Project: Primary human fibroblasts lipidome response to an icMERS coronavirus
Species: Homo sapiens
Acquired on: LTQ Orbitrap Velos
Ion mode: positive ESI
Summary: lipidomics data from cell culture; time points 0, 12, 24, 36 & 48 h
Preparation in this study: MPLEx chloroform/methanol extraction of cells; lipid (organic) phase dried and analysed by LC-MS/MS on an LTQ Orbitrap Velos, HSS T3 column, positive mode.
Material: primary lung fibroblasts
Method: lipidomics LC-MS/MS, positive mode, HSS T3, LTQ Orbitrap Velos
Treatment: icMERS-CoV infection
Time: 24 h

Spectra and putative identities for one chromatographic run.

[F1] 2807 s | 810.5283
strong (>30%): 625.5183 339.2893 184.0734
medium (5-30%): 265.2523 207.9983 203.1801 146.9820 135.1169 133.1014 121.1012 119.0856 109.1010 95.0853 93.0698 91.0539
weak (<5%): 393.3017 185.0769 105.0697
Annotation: Likely formula C44H76NO10P ([M+H]+, ion C44H77NO10P+). Class: Glycerophospholipids. Confidence 0.99.
Peak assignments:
339.2893 C21H39O3+
265.2523 C18H33O+
203.1801 C15H23+
184.0734 C5H15NO4P+
135.1169 C10H15+
133.1014 C10H13+
121.1012 C9H13+
119.0856 C9H11+
109.1010 C8H13+
105.0697 C8H9+
95.0853 C7H11+
93.0698 C7H9+
91.0539 C7H7+

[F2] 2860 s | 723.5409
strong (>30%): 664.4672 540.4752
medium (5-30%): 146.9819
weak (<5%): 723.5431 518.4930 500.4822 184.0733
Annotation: Lipid SM 34:2;O2 (C39H77N2O6P, [M+Na]+); chains and positions are not fixed. Confidence 0.98.
Peak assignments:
723.5431 C39H77N2NaO6P+ precursor
664.4672 C36H68NNaO6P+
146.9819 C2H5NaO4P+

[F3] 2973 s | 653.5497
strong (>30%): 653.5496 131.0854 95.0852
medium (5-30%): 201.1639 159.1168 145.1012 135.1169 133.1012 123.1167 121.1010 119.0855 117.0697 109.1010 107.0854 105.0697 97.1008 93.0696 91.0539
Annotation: Ion formula C43H73O4+; adduct and structure open. Class: Glycerolipids. Confidence 0.98.
Peak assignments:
653.5496 C43H73O4+ precursor
201.1639 C15H21+
159.1168 C12H15+
145.1012 C11H13+
135.1169 C10H15+
133.1012 C10H13+
131.0854 C10H11+
123.1167 C9H15+
121.1010 C9H13+
119.0855 C9H11+
117.0697 C9H9+
109.1010 C8H13+
107.0854 C8H11+
105.0697 C8H9+
97.1008 C7H13+
95.0852 C7H11+
93.0696 C7H9+
91.0539 C7H7+

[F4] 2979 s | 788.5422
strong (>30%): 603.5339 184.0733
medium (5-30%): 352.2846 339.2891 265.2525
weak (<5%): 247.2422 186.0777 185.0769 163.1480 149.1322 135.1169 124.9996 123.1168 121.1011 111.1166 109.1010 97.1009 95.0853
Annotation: [M+H]+ of PS 36:2, C42H78NO10P (rule-based lipid annotation).
Peak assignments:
603.5339 C39H71O4+
352.2846 C21H38NO3+
339.2891 C21H39O3+
265.2525 C18H33O+
95.0853 C7H11+

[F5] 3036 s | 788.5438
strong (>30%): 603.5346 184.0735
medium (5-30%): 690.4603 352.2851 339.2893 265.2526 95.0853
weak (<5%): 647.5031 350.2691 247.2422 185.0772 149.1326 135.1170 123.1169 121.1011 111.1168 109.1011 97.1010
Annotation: [M+H]+ of PS 36:2, C42H78NO10P (rule-based lipid annotation).
Peak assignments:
603.5346 C39H71O4+
352.2851 C21H38NO3+
339.2893 C21H39O3+
265.2526 C18H33O+
135.1170 C10H15+
109.1011 C8H13+
95.0853 C7H11+

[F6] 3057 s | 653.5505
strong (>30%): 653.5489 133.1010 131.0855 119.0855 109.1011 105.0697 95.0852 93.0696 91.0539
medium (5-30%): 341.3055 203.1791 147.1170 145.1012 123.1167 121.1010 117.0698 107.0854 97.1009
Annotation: Ion formula C43H73O4+; adduct and structure open. Class: Glycerolipids. Confidence 0.98.
Peak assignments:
653.5489 C43H73O4+ precursor
341.3055 C21H41O3+
203.1791 C15H23+
147.1170 C11H15+
145.1012 C11H13+
133.1010 C10H13+
131.0855 C10H11+
123.1167 C9H15+
121.1010 C9H13+
119.0855 C9H11+
117.0698 C9H9+
109.1011 C8H13+
107.0854 C8H11+
105.0697 C8H9+
97.1009 C7H13+
95.0852 C7H11+
93.0696 C7H9+
91.0539 C7H7+

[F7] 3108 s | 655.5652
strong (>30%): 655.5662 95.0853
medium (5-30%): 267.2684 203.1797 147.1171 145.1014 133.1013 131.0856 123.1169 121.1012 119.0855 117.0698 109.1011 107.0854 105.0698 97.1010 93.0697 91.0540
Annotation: Likely formula C43H76O5 ([M+H-H2O]+, ion C43H75O4+). Class: Glycerolipids. Confidence 0.97.
Peak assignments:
655.5662 C43H75O4+ precursor
267.2684 C18H35O+
203.1797 C15H23+
147.1171 C11H15+
145.1014 C11H13+
133.1013 C10H13+
131.0856 C10H11+
123.1169 C9H15+
121.1012 C9H13+
119.0855 C9H11+
117.0698 C9H9+
109.1011 C8H13+
107.0854 C8H11+
105.0698 C8H9+
97.1010 C7H13+
95.0853 C7H11+
93.0697 C7H9+
91.0540 C7H7+

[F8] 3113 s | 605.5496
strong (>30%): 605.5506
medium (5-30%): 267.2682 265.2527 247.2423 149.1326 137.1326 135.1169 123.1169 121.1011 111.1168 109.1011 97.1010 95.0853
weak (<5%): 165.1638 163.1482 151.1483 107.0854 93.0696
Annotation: Likely formula C39H74O5 ([M+H-H2O]+, ion C39H73O4+). Confidence 0.95.
Peak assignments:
605.5506 C39H73O4+ precursor
267.2682 C18H35O+
265.2527 C18H33O+
247.2423 C18H31+
165.1638 C12H21+
163.1482 C12H19+
151.1483 C11H19+
149.1326 C11H17+
137.1326 C10H17+
135.1169 C10H15+
123.1169 C9H15+
121.1011 C9H13+
111.1168 C8H15+
109.1011 C8H13+
107.0854 C8H11+
97.1010 C7H13+
95.0853 C7H11+
93.0696 C7H9+

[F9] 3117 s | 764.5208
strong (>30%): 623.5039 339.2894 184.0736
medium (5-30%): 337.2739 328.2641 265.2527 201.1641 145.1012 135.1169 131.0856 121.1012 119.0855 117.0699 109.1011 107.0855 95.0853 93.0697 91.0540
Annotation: Ion formula C43H75NO8P+; adduct and structure open. Confidence 0.99.
Peak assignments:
623.5039 C41H67O4+
339.2894 C21H39O3+
337.2739 C21H37O3+
328.2641 C22H34NO+
265.2527 C18H33O+
201.1641 C15H21+
184.0736 C5H15NO4P+
145.1012 C11H13+
135.1169 C10H15+
131.0856 C10H11+
121.1012 C9H13+
119.0855 C9H11+
117.0699 C9H9+
109.1011 C8H13+
107.0855 C8H11+
95.0853 C7H11+
93.0697 C7H9+
91.0540 C7H7+

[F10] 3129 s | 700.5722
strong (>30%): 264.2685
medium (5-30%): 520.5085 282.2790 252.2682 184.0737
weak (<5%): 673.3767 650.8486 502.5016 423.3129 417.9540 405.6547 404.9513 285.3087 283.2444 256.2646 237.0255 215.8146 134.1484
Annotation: Fragments are those of a hexosylceramide. Mass fits HexCer 18:1;O2/16:0, C40H77NO8, as [M+H]+.
Peak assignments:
520.5085 C34H66NO2+
282.2790 C18H36NO+
264.2685 C18H34N+
252.2682 C17H34N+

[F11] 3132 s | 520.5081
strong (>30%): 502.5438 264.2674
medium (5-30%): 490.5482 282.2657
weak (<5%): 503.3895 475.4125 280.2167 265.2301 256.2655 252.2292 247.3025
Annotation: Cer 18:1;O2/16:0, C34H67NO3, [M+H-H2O]+; ceramide by its class-specific fragments.
Peak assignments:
264.2674 C18H34N+

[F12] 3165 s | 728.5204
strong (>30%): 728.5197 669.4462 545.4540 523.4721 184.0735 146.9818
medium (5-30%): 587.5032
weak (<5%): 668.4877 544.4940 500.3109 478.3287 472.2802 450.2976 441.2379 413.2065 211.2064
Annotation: Ion formula C38H76NNaO8P+; adduct and structure open. Confidence 0.96.
Peak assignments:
728.5197 C38H76NNaO8P+ precursor
669.4462 C35H67NaO8P+
523.4721 C33H63O4+
146.9818 C2H5NaO4P+

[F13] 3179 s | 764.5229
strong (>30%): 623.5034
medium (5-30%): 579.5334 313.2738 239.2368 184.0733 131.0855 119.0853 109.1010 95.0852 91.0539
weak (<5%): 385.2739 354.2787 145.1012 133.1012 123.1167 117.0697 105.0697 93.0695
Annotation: Ion formula C43H75NO8P+; adduct and structure open. Class: Glycerophospholipids. Confidence 1.00.
Peak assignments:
623.5034 C41H67O4+
579.5334 C37H71O4+
385.2739 C25H37O3+
354.2787 C24H36NO+
313.2738 C19H37O3+
239.2368 C16H31O+
184.0733 C5H15NO4P+
145.1012 C11H13+
133.1012 C10H13+
131.0855 C10H11+
119.0853 C9H11+
117.0697 C9H9+
109.1010 C8H13+
105.0697 C8H9+
95.0852 C7H11+
93.0695 C7H9+
91.0539 C7H7+

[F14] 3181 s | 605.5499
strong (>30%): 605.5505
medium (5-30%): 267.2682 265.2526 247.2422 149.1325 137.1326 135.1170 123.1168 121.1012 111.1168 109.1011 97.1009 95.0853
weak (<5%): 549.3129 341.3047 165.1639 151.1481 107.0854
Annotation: Likely formula C39H74O5 ([M+H-H2O]+, ion C39H73O4+). Confidence 0.95.
Peak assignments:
605.5505 C39H73O4+ precursor
341.3047 C21H41O3+
267.2682 C18H35O+
265.2526 C18H33O+
247.2422 C18H31+
165.1639 C12H21+
151.1481 C11H19+
149.1325 C11H17+
137.1326 C10H17+
135.1170 C10H15+
123.1168 C9H15+
121.1012 C9H13+
111.1168 C8H15+
109.1011 C8H13+
107.0854 C8H11+
97.1009 C7H13+
95.0853 C7H11+

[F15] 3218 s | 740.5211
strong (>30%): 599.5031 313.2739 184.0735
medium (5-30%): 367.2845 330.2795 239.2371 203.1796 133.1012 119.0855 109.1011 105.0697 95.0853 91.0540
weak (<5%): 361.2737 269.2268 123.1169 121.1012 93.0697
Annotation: Ion formula C41H75NO8P+; adduct and structure open. Confidence 1.00.
Peak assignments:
599.5031 C39H67O4+
367.2845 C22H39O4+
330.2795 C22H36NO+
313.2739 C19H37O3+
239.2371 C16H31O+
203.1796 C15H23+
184.0735 C5H15NO4P+
133.1012 C10H13+
123.1169 C9H15+
121.1012 C9H13+
119.0855 C9H11+
109.1011 C8H13+
105.0697 C8H9+
95.0853 C7H11+
91.0540 C7H7+

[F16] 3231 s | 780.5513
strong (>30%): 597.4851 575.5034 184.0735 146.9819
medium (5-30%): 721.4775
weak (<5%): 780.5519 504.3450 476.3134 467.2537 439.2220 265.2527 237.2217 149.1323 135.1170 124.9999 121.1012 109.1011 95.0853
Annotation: Likely formula C42H80NO8P ([M+Na]+, ion C42H80NNaO8P+). Class: Glycerophospholipids. Confidence 0.95.
Peak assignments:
780.5519 C42H80NNaO8P+ precursor
721.4775 C39H71NaO8P+
575.5034 C37H67O4+
467.2537 C23H41NaO6P+
439.2220 C21H37NaO6P+
146.9819 C2H5NaO4P+

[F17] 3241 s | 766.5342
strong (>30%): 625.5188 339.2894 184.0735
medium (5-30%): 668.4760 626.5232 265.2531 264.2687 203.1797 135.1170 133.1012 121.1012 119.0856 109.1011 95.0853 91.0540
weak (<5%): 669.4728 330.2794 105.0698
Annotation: Ion formula C43H77NO8P+; adduct and structure open. Class: Glycerophospholipids. Confidence 1.00.
Peak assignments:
625.5188 C41H69O4+
339.2894 C21H39O3+
330.2794 C22H36NO+
265.2531 C18H33O+
264.2687 C18H34N+
203.1797 C15H23+
184.0735 C5H15NO4P+
135.1170 C10H15+
133.1012 C10H13+
121.1012 C9H13+
119.0856 C9H11+
109.1011 C8H13+
105.0698 C8H9+
95.0853 C7H11+
91.0540 C7H7+

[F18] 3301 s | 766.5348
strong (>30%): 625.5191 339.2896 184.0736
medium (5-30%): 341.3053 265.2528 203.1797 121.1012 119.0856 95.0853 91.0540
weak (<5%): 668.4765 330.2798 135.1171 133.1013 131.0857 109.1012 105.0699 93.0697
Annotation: Ion formula C43H77NO8P+; adduct and structure open. Class: Glycerophospholipids. Confidence 1.00.
Peak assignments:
625.5191 C41H69O4+
341.3053 C21H41O3+
339.2896 C21H39O3+
265.2528 C18H33O+
203.1797 C15H23+
184.0736 C5H15NO4P+
135.1171 C10H15+
133.1013 C10H13+
131.0857 C10H11+
121.1012 C9H13+
119.0856 C9H11+
109.1012 C8H13+
95.0853 C7H11+
91.0540 C7H7+

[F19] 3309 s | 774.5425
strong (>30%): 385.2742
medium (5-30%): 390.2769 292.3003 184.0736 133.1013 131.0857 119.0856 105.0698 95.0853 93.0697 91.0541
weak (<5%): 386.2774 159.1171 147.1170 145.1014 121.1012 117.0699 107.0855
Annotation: C45H76NO7P, seen as [M+H]+: PE O-40:8. Compound class: ether phosphatidylethanolamine.
Peak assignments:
390.2769 C20H41NO4P+
385.2742 C25H37O3+
292.3003 C20H38N+
184.0736 C5H15NO4P+
159.1171 C12H15+
147.1170 C11H15+
145.1014 C11H13+
133.1013 C10H13+
131.0857 C10H11+
121.1012 C9H13+
119.0856 C9H11+
117.0699 C9H9+
107.0855 C8H11+
105.0698 C8H9+
95.0853 C7H11+
93.0697 C7H9+
91.0541 C7H7+

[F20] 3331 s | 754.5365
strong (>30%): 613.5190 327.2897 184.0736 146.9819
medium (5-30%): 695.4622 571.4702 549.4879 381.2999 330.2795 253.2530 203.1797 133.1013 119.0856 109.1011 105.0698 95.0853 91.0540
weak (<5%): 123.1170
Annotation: Ion formula C42H77NO8P+; adduct and structure open. Class: Glycerophospholipids. Confidence 1.00.
Peak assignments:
695.4622 C39H68O8P+
613.5190 C40H69O4+
571.4702 C37H63O4+
549.4879 C35H65O4+
381.2999 C23H41O4+
330.2795 C22H36NO+
327.2897 C20H39O3+
253.2530 C17H33O+
203.1797 C15H23+
184.0736 C5H15NO4P+
133.1013 C10H13+
123.1170 C9H15+
119.0856 C9H11+
109.1011 C8H13+
105.0698 C8H9+
95.0853 C7H11+
91.0540 C7H7+

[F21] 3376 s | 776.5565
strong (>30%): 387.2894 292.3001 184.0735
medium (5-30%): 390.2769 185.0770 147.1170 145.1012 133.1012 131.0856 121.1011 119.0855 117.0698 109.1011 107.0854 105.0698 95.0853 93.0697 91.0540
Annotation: Ion formula C45H79NO7P+; adduct and structure open. Class: Glycerophospholipids. Confidence 1.00.
Peak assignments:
390.2769 C20H41NO4P+
387.2894 C25H39O3+
292.3001 C20H38N+
184.0735 C5H15NO4P+
147.1170 C11H15+
145.1012 C11H13+
133.1012 C10H13+
131.0856 C10H11+
121.1011 C9H13+
119.0855 C9H11+
117.0698 C9H9+
109.1011 C8H13+
107.0854 C8H11+
105.0698 C8H9+
95.0853 C7H11+
93.0697 C7H9+
91.0540 C7H7+

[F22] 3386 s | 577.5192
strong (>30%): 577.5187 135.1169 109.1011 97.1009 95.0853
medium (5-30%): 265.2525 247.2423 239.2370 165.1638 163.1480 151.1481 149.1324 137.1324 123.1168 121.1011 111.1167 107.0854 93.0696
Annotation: Ion formula C37H69O4+; adduct and structure open. Class: Glycerolipids. Confidence 1.00.
Peak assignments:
577.5187 C37H69O4+ precursor
265.2525 C18H33O+
247.2423 C18H31+
239.2370 C16H31O+
165.1638 C12H21+
163.1480 C12H19+
151.1481 C11H19+
149.1324 C11H17+
137.1324 C10H17+
135.1169 C10H15+
123.1168 C9H15+
121.1011 C9H13+
111.1167 C8H15+
109.1011 C8H13+
107.0854 C8H11+
97.1009 C7H13+
95.0853 C7H11+
93.0696 C7H9+

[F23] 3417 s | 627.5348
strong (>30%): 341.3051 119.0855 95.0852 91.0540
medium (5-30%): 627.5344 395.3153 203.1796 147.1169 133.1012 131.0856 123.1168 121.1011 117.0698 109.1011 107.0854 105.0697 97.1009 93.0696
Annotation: Likely formula C41H72O5 ([M+H-H2O]+, ion C41H71O4+). Confidence 0.95.
Peak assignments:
627.5344 C41H71O4+ precursor
395.3153 C24H43O4+
341.3051 C21H41O3+
203.1796 C15H23+
147.1169 C11H15+
133.1012 C10H13+
131.0856 C10H11+
123.1168 C9H15+
121.1011 C9H13+
119.0855 C9H11+
117.0698 C9H9+
109.1011 C8H13+
107.0854 C8H11+
105.0697 C8H9+
97.1009 C7H13+
95.0852 C7H11+
93.0696 C7H9+
91.0540 C7H7+

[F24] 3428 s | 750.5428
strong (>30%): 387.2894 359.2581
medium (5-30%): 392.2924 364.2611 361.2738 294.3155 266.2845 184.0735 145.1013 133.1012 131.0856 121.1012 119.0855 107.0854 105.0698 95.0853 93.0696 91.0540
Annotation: Ion formula C43H77NO7P+; adduct and structure open. Confidence 1.00.
Peak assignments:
392.2924 C20H43NO4P+
387.2894 C25H39O3+
364.2611 C18H39NO4P+
361.2738 C23H37O3+
359.2581 C23H35O3+
294.3155 C20H40N+
266.2845 C18H36N+
184.0735 C5H15NO4P+
145.1013 C11H13+
133.1012 C10H13+
131.0856 C10H11+
121.1012 C9H13+
119.0855 C9H11+
107.0854 C8H11+
105.0698 C8H9+
95.0853 C7H11+
93.0696 C7H9+
91.0540 C7H7+

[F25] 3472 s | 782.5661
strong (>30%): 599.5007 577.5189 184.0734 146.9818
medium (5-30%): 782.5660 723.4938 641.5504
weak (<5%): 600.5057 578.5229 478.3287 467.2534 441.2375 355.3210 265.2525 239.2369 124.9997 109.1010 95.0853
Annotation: Ion formula C42H82NNaO8P+; adduct and structure open. Class: Glycerophospholipids. Confidence 0.97.
Peak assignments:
782.5660 C42H82NNaO8P+ precursor
723.4938 C39H73NaO8P+
577.5189 C37H69O4+
467.2534 C23H41NaO6P+
146.9818 C2H5NaO4P+

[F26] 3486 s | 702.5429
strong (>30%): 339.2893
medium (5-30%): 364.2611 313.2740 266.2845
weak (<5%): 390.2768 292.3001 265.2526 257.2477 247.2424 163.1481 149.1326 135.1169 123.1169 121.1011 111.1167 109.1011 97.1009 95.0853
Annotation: Likely formula C39H76NO7P ([M+H]+, ion C39H77NO7P+). Class: Glycerophospholipids. Confidence 0.98.
Peak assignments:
364.2611 C18H39NO4P+
339.2893 C21H39O3+
313.2740 C19H37O3+
266.2845 C18H36N+

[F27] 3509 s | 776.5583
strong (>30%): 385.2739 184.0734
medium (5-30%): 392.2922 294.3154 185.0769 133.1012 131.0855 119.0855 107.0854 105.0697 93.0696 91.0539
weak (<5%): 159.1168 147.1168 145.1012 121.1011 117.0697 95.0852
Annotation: Ion formula C45H79NO7P+; adduct and structure open. Class: Glycerophospholipids. Confidence 1.00.
Peak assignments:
392.2922 C20H43NO4P+
385.2739 C25H37O3+
294.3154 C20H40N+
184.0734 C5H15NO4P+
145.1012 C11H13+
133.1012 C10H13+
131.0855 C10H11+
121.1011 C9H13+
119.0855 C9H11+
117.0697 C9H9+
107.0854 C8H11+
105.0697 C8H9+
95.0852 C7H11+
93.0696 C7H9+
91.0539 C7H7+

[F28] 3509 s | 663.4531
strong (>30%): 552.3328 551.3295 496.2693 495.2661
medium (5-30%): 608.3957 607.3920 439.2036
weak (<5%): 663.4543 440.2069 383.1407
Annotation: Tris(2,4-di-tert-butylphenyl)phosphate, C42H63O4P, [M+H]+, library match (level 2). SMILES CC(C)(C)c1ccc(OP(=O)(Oc2ccc(C(C)(C)C)cc2C(C)(C)C)Oc2ccc(C(C)(C)C)cc2C(C)(C)C)c(C(C)(C)C)c1.
Peak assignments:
663.4543 C42H64O4P+ precursor
607.3920 C38H56O4P+
551.3295 C34H48O4P+
495.2661 C30H40O4P+
439.2036 C26H32O4P+
383.1407 C22H24O4P+

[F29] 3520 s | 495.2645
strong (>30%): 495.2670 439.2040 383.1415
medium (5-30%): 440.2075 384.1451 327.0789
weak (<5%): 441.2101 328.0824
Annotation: Ion formula C30H40O4P+; adduct and structure open. Confidence 1.00.
Peak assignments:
495.2670 C30H40O4P+ precursor
439.2040 C26H32O4P+
383.1415 C22H24O4P+
327.0789 C18H16O4P+
